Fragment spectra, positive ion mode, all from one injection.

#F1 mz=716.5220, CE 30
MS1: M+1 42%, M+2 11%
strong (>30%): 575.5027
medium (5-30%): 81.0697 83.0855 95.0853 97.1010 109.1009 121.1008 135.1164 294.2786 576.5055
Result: Level 3: PE 34:2 | C39H74NO8P | [M+H]+. tR 12.3 min.
Peaks:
- 575.5027 C37H67O4+
- 294.2786 C19H36NO+
- 135.1164 C10H15+
- 121.1008 C9H13+
- 109.1009 C8H13+
- 97.1010 C7H13+
- 95.0853 C7H11+
- 83.0855 C6H11+
- 81.0697 C6H9+

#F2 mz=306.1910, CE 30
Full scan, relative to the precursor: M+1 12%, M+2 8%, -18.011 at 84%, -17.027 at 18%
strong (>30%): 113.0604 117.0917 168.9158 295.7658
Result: Composition C14H28NO6+; not identified further. This ion alone may not settle the call. tR 12.1 min.
Peaks:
- 117.0917 C6H13O2+
- 113.0604 C6H9O2+

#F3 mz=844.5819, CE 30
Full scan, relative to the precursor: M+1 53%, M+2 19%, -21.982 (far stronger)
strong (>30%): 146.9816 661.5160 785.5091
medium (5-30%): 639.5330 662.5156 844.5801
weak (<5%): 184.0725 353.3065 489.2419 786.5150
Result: Likely formula C47H84NO8P ([M+Na]+, ion C47H84NNaO8P+). Class: Glycerophospholipids. tR 12.7 min.
Peaks:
- 844.5801 precursor
- 785.5091 C44H75NaO8P+
- 146.9816 C2H5NaO4P+

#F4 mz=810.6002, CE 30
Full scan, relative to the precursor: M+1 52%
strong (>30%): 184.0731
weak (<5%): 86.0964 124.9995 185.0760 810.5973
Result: Likely formula C46H84NO8P ([M+H]+, ion C46H85NO8P+). Class: Glycerophospholipids. tR 12.8 min.
Peaks:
- 810.5973 precursor
- 184.0731 C5H15NO4P+

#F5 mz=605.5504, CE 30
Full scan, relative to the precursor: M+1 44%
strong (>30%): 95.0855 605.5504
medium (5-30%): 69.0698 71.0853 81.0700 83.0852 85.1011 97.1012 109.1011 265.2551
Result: Composition C39H73O4+; not identified further. Class: Glycerolipids. tR 13.2 min.
Peaks:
- 605.5504 precursor
- 109.1011 C8H13+
- 97.1012 C7H13+
- 95.0855 C7H11+
- 85.1011 C6H13+
- 83.0852 C6H11+
- 81.0700 C6H9+
- 71.0853 C5H11+
- 69.0698 C5H9+

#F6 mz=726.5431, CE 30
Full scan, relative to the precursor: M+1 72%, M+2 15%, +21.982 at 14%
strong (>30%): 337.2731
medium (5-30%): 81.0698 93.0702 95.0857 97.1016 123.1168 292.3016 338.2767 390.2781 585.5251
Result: Likely formula C41H76NO7P ([M+H]+, ion C41H77NO7P+). Class: Glycerophospholipids. tR 13.3 min.
Peaks:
- 390.2781 C27H36NO+
- 337.2731 C21H37O3+
- 123.1168 C9H15+
- 97.1016 C7H13+
- 95.0857 C7H11+
- 93.0702 C7H9+
- 81.0698 C6H9+

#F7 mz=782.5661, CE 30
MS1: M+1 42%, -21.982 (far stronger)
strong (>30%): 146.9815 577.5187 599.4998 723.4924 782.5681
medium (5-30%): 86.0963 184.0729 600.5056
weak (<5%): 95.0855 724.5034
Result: [M+Na]+ of PC 34:1, C42H82NO8P. tR 13.1 min.
Peaks:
- 782.5681 precursor
- 723.4924 C39H73NaO8P+
- 599.4998 C37H68NaO4+
- 577.5187 C37H69O4+
- 146.9815 C2H5NaO4P+
- 86.0963 C5H12N+

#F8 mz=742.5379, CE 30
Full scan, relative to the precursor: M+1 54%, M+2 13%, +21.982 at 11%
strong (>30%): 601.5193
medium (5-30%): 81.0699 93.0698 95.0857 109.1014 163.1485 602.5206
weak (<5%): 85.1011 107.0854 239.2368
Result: Level 3: PE 36:3 | C41H76NO8P | [M+H]+. Sum composition; the individual chains are not resolved. tR 12.7 min.
Peaks:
- 601.5193 C39H69O4+
- 163.1485 C12H19+
- 109.1014 C8H13+
- 95.0857 C7H11+
- 93.0698 C7H9+
- 81.0699 C6H9+

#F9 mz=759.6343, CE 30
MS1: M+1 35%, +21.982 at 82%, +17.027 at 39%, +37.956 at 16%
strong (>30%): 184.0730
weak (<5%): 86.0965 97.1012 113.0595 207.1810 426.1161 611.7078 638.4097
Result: Level 3: SM 38:1;O2 | C43H87N2O6P | [M+H]+. tR 12.6 min.
Peaks:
- 184.0730 C5H15NO4P+

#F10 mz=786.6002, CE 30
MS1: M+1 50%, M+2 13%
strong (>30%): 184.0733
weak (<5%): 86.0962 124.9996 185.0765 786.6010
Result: Composition C44H85NO8P+; not identified further. tR 13.2 min.
Peaks:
- 786.6010 precursor
- 184.0733 C5H15NO4P+

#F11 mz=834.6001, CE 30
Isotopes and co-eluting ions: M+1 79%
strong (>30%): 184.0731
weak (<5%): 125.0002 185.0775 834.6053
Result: [M+H]+ of PC 40:6, C48H84NO8P. tR 11.9 min.
Peaks:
- 834.6053 precursor
- 184.0731 C5H15NO4P+

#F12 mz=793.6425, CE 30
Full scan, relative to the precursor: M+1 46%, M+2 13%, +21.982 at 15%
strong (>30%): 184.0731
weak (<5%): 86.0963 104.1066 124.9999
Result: Likely formula C43H86NO8P ([M+NH4]+, ion C43H90N2O8P+). Class: Glycerophospholipids. tR 13.4 min.
Peaks:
- 184.0731 C5H15NO4P+

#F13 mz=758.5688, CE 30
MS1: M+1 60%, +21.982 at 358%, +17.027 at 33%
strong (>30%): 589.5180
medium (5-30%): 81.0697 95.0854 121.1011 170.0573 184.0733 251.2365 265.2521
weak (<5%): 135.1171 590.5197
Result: Likely formula C42H80NO8P ([M+H]+, ion C42H81NO8P+). Class: Glycerophospholipids. tR 12.8 min.
Peaks:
- 589.5180 C38H69O4+
- 265.2521 C18H33O+
- 251.2365 C17H31O+
- 184.0733 C5H15NO4P+
- 170.0573 C4H13NO4P+
- 135.1171 C10H15+
- 121.1011 C9H13+
- 95.0854 C7H11+
- 81.0697 C6H9+
Candidates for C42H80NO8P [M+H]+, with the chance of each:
- CCCCCCCC=CCCCCCCCC(=O)OCC(COP(=O)(O)OCCN(C)C)OC(=O)CCCCCCCC=CCCCCCCCC (in silico) (0.08)
- PE-NMe2(20:2(11Z,14Z)/15:0), CCCCCC=CCC=CCCCCCCCCCC(=O)OCC(COP(=O)(O)OCCN(C)C)OC(=O)CCCCCCCCCCCCCC (0.04)
- CCCCCCCC=CCCCCCCCC(=O)OC(COC(=O)CCCCCCCC=CCCCCCCCC)COP(=O)(O)OCCN(C)C (in silico) (0.03)
- not listed (0.85)

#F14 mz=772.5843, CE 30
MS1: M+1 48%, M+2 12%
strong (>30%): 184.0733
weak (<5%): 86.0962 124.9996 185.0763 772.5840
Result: Likely formula C43H82NO8P ([M+H]+, ion C43H83NO8P+). Class: Glycerophospholipids. tR 12.3 min.
Peaks:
- 772.5840 precursor
- 184.0733 C5H15NO4P+

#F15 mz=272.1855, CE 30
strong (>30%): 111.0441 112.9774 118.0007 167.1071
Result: Composition C14H26NO4+; not identified further. tR 13.2 min.
Peaks:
- 167.1071 C10H15O2+
- 111.0441 C6H7O2+

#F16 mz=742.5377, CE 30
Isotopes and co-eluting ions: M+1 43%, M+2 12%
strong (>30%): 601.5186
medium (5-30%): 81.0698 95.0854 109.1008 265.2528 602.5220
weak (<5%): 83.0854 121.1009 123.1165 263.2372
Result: Level 3: PE 36:3 | C41H76NO8P | [M+H]+. tR 12.1 min.
Peaks:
- 601.5186 C39H69O4+
- 265.2528 C18H33O+
- 263.2372 C18H31O+
- 123.1165 C9H15+
- 121.1009 C9H13+
- 109.1008 C8H13+
- 95.0854 C7H11+
- 83.0854 C6H11+
- 81.0698 C6H9+

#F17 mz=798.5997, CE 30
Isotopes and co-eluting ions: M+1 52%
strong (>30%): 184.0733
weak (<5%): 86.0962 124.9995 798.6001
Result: Ion formula probably C45H85NO8P+. tR 13.1 min.
Peaks:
- 798.6001 precursor
- 184.0733 C5H15NO4P+

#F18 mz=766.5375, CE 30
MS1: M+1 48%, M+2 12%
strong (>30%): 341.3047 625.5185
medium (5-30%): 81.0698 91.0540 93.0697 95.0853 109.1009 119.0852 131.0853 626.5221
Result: Level 3: PE 38:5 | C43H76NO8P | [M+H]+. Sum composition; the individual chains are not resolved. tR 12.6 min.
Peaks:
- 625.5185 C41H69O4+
- 341.3047 C21H41O3+
- 131.0853 C10H11+
- 119.0852 C9H11+
- 109.1009 C8H13+
- 95.0853 C7H11+
- 93.0697 C7H9+
- 91.0540 C7H7+
- 81.0698 C6H9+

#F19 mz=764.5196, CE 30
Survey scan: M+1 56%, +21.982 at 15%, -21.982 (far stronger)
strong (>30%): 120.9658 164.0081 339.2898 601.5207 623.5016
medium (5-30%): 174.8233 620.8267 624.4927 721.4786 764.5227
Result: Likely formula C41H76NO8P ([M+Na]+, ion C41H76NNaO8P+). tR 12.1 min.
Peaks:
- 764.5227 precursor
- 721.4786 C39H71NaO8P+
- 339.2898 C21H39O3+
- 164.0081 C2H8NNaO4P+

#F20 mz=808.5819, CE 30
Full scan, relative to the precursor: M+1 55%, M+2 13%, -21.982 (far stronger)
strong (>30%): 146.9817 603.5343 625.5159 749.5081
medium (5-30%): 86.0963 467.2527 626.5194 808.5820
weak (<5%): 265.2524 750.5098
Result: Composition C44H84NNaO8P+; not identified further. Class: Glycerophospholipids. tR 13.3 min.
Peaks:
- 808.5820 precursor
- 749.5081 C41H75NaO8P+
- 603.5343 C39H71O4+
- 467.2527 C23H41NaO6P+
- 146.9817 C2H5NaO4P+
- 86.0963 C5H12N+

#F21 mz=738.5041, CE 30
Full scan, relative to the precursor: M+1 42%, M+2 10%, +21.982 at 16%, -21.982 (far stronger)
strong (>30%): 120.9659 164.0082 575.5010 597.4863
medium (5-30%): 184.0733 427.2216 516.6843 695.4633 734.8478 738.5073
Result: Composition C39H74NNaO8P+; not identified further. tR 12.3 min.
Peaks:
- 738.5073 precursor
- 427.2216 C20H37NaO6P+
- 164.0082 C2H8NNaO4P+

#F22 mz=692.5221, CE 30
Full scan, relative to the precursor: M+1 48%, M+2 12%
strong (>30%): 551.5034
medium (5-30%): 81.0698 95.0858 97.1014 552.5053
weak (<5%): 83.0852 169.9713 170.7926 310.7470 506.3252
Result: Lipid: PE 32:0 (C37H74NO8P, [M+H]+). tR 13.3 min.
Peaks:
- 551.5034 C35H67O4+
- 97.1014 C7H13+
- 95.0858 C7H11+
- 83.0852 C6H11+
- 81.0698 C6H9+

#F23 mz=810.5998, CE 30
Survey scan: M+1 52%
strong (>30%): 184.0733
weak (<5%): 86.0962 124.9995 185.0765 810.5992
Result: Likely formula C46H84NO8P ([M+H]+, ion C46H85NO8P+). Class: Glycerophospholipids. tR 12.0 min.
Peaks:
- 810.5992 precursor
- 184.0733 C5H15NO4P+

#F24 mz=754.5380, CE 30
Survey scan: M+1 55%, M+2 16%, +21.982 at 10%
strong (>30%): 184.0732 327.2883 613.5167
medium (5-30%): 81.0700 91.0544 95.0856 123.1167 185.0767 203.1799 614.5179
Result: Composition C42H77NO8P+; not identified further. Class: Glycerophospholipids. tR 13.0 min.
Peaks:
- 613.5167 C40H69O4+
- 327.2883 C20H39O3+
- 203.1799 C15H23+
- 184.0732 C5H15NO4P+
- 123.1167 C9H15+
- 95.0856 C7H11+
- 91.0544 C7H7+
- 81.0700 C6H9+

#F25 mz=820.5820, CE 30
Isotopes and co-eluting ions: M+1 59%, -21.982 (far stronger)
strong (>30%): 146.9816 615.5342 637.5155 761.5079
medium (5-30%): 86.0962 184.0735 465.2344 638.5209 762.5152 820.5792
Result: Ion formula probably C45H84NNaO8P+. tR 13.0 min.
Peaks:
- 820.5792 precursor
- 761.5079 C42H75NaO8P+
- 615.5342 C40H71O4+
- 146.9816 C2H5NaO4P+
- 86.0962 C5H12N+

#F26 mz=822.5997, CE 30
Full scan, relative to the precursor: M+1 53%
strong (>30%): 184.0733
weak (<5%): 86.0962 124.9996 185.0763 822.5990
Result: Ion formula probably C47H85NO8P+. tR 12.1 min.
Peaks:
- 822.5990 precursor
- 184.0733 C5H15NO4P+

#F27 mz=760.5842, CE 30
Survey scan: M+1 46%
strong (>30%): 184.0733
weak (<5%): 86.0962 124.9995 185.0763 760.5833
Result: Likely formula C42H82NO8P ([M+H]+, ion C42H83NO8P+). Class: Glycerophospholipids. tR 13.2 min.
Peaks:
- 760.5833 precursor
- 184.0733 C5H15NO4P+

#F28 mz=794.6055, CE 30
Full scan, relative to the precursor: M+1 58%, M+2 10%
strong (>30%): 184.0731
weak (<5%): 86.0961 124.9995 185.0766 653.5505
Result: Lipid: PC O-38:5 (C46H84NO7P, [M+H]+). tR 13.5 min.
Peaks:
- 184.0731 C5H15NO4P+

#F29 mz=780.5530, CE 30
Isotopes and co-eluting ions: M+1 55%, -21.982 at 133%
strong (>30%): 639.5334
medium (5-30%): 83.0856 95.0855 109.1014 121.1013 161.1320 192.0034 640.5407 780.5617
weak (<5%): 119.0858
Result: Composition C44H79NO8P+; not identified further. Class: Glycerophospholipids. tR 12.8 min.
Peaks:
- 780.5617 precursor
- 640.5407 C38H75NO4P+
- 639.5334 C42H71O4+
- 161.1320 C12H17+
- 121.1013 C9H13+
- 119.0858 C9H11+
- 109.1014 C8H13+
- 95.0855 C7H11+
- 83.0856 C6H11+

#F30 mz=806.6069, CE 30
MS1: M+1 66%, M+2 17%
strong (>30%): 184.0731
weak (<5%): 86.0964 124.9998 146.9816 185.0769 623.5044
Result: Composition C47H85NO7P+; not identified further. Class: Glycerophospholipids. tR 12.6 min.
Peaks:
- 184.0731 C5H15NO4P+
- 86.0964 C5H12N+

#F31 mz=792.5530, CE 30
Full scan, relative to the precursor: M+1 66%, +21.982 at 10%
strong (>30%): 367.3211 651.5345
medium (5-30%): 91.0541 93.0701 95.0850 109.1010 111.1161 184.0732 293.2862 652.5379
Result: Composition C45H79NO8P+; not identified further. Class: Glycerophospholipids. tR 12.5 min.
Peaks:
- 651.5345 C43H71O4+
- 184.0732 C5H15NO4P+
- 111.1161 C8H15+
- 109.1010 C8H13+
- 95.0850 C7H11+
- 93.0701 C7H9+
- 91.0541 C7H7+

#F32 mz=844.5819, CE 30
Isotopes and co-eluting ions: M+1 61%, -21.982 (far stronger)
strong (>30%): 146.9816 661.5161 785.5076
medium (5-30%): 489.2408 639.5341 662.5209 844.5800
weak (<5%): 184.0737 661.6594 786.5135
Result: Likely formula C47H84NO8P ([M+Na]+, ion C47H84NNaO8P+). Class: Glycerophospholipids. tR 12.1 min.
Peaks:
- 844.5800 precursor
- 785.5076 C44H75NaO8P+
- 639.5341 C42H71O4+
- 146.9816 C2H5NaO4P+

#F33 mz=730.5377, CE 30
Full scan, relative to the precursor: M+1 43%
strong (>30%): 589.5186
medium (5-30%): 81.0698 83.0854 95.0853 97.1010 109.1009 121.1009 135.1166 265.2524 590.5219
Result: Fragments are those of a phosphatidylethanolamine. Mass fits PE 35:2, C40H76NO8P, as [M+H]+. Sum composition; the individual chains are not resolved. tR 13.1 min.
Peaks:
- 589.5186 C38H69O4+
- 265.2524 C18H33O+
- 135.1166 C10H15+
- 121.1009 C9H13+
- 109.1009 C8H13+
- 97.1010 C7H13+
- 95.0853 C7H11+
- 83.0854 C6H11+
- 81.0698 C6H9+

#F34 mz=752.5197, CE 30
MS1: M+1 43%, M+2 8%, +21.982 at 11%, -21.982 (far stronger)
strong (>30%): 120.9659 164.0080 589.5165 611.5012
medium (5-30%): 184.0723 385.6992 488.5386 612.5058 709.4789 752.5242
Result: Composition C40H76NNaO8P+; not identified further. tR 13.3 min.
Peaks:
- 752.5242 precursor
- 164.0080 C2H8NNaO4P+

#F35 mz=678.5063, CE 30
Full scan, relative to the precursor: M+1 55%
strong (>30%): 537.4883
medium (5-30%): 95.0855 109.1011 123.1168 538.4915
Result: [M+H]+ of PE 31:0, C36H72NO8P (rule-based lipid annotation). tR 11.9 min.
Peaks:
- 537.4883 C34H65O4+
- 123.1168 C9H15+
- 109.1011 C8H13+
- 95.0855 C7H11+

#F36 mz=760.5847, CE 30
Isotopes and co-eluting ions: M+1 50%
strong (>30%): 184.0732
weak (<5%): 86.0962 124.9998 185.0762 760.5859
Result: Likely formula C42H82NO8P ([M+H]+, ion C42H83NO8P+). Class: Glycerophospholipids. tR 12.7 min.
Peaks:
- 760.5859 precursor
- 184.0732 C5H15NO4P+

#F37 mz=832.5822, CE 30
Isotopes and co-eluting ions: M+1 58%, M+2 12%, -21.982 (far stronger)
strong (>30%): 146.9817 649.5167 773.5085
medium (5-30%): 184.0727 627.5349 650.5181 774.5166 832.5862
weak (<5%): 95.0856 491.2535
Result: Likely formula C46H84NO8P ([M+Na]+, ion C46H84NNaO8P+). Class: Glycerophospholipids. tR 12.1 min.
Peaks:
- 832.5862 precursor
- 773.5085 C43H75NaO8P+
- 627.5349 C41H71O4+
- 146.9817 C2H5NaO4P+

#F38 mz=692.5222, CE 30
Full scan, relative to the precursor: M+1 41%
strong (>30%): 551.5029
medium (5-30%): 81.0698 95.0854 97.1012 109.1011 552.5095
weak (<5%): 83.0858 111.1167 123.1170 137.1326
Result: Fragments are those of a phosphatidylethanolamine. Mass fits PE 32:0, C37H74NO8P, as [M+H]+. tR 12.9 min.
Peaks:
- 551.5029 C35H67O4+
- 137.1326 C10H17+
- 123.1170 C9H15+
- 109.1011 C8H13+
- 97.1012 C7H13+
- 95.0854 C7H11+
- 83.0858 C6H11+
- 81.0698 C6H9+

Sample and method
Organism: Caenorhabditis elegans
Mass spectrometer: Thermo Orbitrap ID-X Tribrid
Study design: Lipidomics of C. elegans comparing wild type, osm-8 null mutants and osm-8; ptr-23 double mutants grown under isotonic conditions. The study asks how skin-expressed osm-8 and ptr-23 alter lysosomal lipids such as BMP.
Method: positive mode lipidomics, C18
Material: whole worms (day 1 adults)
Medium: NGM plates with OP50, 51 mM NaCl
Time: day 1 adult
Genotype: osm-8(dr170) mutant
Study: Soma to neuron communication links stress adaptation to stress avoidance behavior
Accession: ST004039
